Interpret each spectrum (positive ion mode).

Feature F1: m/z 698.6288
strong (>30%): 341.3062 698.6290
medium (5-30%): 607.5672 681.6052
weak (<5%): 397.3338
The ion is C42H84NO6+. Estimated probability 0.95. Retention time: 569 s.
Peak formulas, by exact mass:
  341.3062: C21H41O3+
  607.5672: C39H75O4+ loss of C3H9NO2
  681.6052: C42H81O6+ loss of NH3
  698.6290: C42H84NO6+ (precursor)

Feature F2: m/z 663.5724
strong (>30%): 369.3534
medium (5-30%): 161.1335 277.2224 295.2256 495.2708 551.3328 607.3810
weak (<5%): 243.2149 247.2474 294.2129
The ion is C45H75O3+. This ion alone may not settle the call. Estimated probability 0.97. Retention time: 571 s.
Peak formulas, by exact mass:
  161.1335: C12H17+
  295.2256: C18H31O3+
  369.3534: C27H45+

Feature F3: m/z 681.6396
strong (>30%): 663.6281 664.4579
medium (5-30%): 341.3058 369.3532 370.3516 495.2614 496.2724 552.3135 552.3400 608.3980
Ion formula probably C43H85O5+. Retention time: 582 s.
Peak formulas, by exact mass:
  341.3058: C21H41O3+
  369.3532: C27H45+
  663.6281: C43H83O4+ loss of H2O

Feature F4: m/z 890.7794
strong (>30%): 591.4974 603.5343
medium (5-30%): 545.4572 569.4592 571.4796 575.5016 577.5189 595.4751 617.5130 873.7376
The ion is C55H104NO7+. Estimated probability 0.99. Retention time: 583 s.
Peak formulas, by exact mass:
  545.4572: C35H61O4+
  575.5016: C37H67O4+
  577.5189: C37H69O4+
  591.4974: C37H67O5+
  603.5343: C39H71O4+
  617.5130: C39H69O5+

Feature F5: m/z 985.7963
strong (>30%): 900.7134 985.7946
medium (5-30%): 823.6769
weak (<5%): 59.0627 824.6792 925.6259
The ion is C63H105N2O6+. This ion alone may not settle the call. Estimated probability 0.95. Retention time: 596 s.
Peak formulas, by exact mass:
  900.7134: C58H94NO6+ loss of C5H11N
  985.7946: C63H105N2O6+ (precursor)

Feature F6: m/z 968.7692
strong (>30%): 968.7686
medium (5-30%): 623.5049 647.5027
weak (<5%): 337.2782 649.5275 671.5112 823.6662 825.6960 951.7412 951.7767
The ion is C63H102NO6+. Estimated probability 1.00. Retention time: 598 s.
Peak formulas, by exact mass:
  337.2782: C24H35N+•
  623.5049: C41H67O4+
  647.5027: C43H67O4+
  671.5112: C41H69NO6+•
  823.6662: C56H87O4+
  951.7412: C63H99O6+ loss of NH3
  951.7767: C63H101NO5+•
  968.7686: C63H102NO6+ (precursor)

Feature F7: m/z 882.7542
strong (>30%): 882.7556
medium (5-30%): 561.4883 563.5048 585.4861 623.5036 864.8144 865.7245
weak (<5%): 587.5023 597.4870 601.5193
Level 3: TG 53:6 | C56H96O6 | [M+NH4]+. Retention time: 606 s.
Peak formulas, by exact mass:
  561.4883: C36H65O4+
  563.5048: C36H67O4+
  585.4861: C38H65O4+
  587.5023: C38H67O4+
  597.4870: C39H65O4+
  601.5193: C39H69O4+
  623.5036: C41H67O4+
  865.7245: C56H97O6+ loss of NH3
  882.7556: C56H100NO6+ (precursor)

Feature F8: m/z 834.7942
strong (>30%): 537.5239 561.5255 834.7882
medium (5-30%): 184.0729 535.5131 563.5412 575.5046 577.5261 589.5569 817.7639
C53H104NO5+; most likely C53H100O5 as [M+NH4]+. No structure assigned. Estimated probability 0.99. Retention time: 651 s.
Peak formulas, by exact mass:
  535.5131: C35H67O3+
  537.5239: C35H69O3+
  561.5255: C37H69O3+
  563.5412: C37H71O3+
  589.5569: C39H73O3+
  817.7639: C53H101O5+ loss of NH3
  834.7882: C53H104NO5+ (precursor)

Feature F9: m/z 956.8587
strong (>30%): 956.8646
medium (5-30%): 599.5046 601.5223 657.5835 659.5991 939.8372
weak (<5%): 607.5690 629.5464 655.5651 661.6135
C61H114NO6+; most likely C61H110O6 as [M+NH4]+. No structure assigned. Likely class: Glycerolipids. Estimated probability 0.99. Retention time: 660 s.
Peak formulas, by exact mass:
  599.5046: C39H67O4+
  601.5223: C39H69O4+
  607.5690: C39H75O4+
  655.5651: C43H75O4+
  657.5835: C43H77O4+
  659.5991: C43H79O4+
  661.6135: C43H81O4+
  939.8372: C61H111O6+ loss of NH3
  956.8646: C61H114NO6+ (precursor)

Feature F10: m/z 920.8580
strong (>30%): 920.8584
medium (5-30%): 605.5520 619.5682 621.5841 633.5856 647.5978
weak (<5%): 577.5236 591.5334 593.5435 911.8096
C58H114NO6+; most likely C58H110O6 as [M+NH4]+. No structure assigned. Likely class: Glycerolipids. Estimated probability 0.95. Retention time: 667 s.
Peak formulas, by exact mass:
  577.5236: C37H69O4+
  591.5334: C38H71O4+
  605.5520: C39H73O4+
  619.5682: C40H75O4+
  621.5841: C40H77O4+
  633.5856: C41H77O4+
  647.5978: C42H79O4+
  920.8584: C58H114NO6+ (precursor)

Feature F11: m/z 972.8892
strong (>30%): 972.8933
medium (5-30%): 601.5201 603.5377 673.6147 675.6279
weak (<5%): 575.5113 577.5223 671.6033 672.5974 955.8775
C62H118NO6+; most likely C62H114O6 as [M+NH4]+. No structure assigned. Estimated probability 0.96. Retention time: 670 s.
Peak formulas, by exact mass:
  577.5223: C37H69O4+
  601.5201: C39H69O4+
  603.5377: C39H71O4+
  671.6033: C44H79O4+
  672.5974: C43H78NO4+
  673.6147: C44H81O4+
  675.6279: C44H83O4+
  955.8775: C62H115O6+ loss of NH3
  972.8933: C62H118NO6+ (precursor)

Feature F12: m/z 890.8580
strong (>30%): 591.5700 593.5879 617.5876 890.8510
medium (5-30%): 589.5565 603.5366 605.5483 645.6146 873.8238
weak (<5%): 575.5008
Ion formula probably C57H112NO5+. Retention time: 676 s.
Peak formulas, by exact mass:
  589.5565: C39H73O3+
  591.5700: C39H75O3+
  593.5879: C39H77O3+
  605.5483: C39H73O4+
  617.5876: C41H77O3+
  873.8238: C57H109O5+ loss of NH3
  890.8510: C57H112NO5+ (precursor)

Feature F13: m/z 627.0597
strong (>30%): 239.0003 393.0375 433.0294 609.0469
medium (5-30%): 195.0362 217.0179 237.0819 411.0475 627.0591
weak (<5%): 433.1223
Ion C18H22F3N2O17S+; neutral C18H21F3N2O17S, RDBE 8; structure open. Retention time: 858 s.
Peak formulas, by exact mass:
  237.0819: C15H10FN2+
  609.0469: C18H20F3N2O16S+ loss of H2O
  627.0591: C18H22F3N2O17S+ (precursor)

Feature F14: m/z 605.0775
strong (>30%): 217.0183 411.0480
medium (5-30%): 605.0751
Formula only (level 4): C26H20O17, [M+H]+. Retention time: 1058 s.
Peak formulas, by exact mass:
  217.0183: C4H9O10+
  605.0751: C26H21O17+ (precursor)

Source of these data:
Source: Homo sapiens
This injection: material: fasted plasma; method: positive mode QTOF; clinical group: healthy control
Project: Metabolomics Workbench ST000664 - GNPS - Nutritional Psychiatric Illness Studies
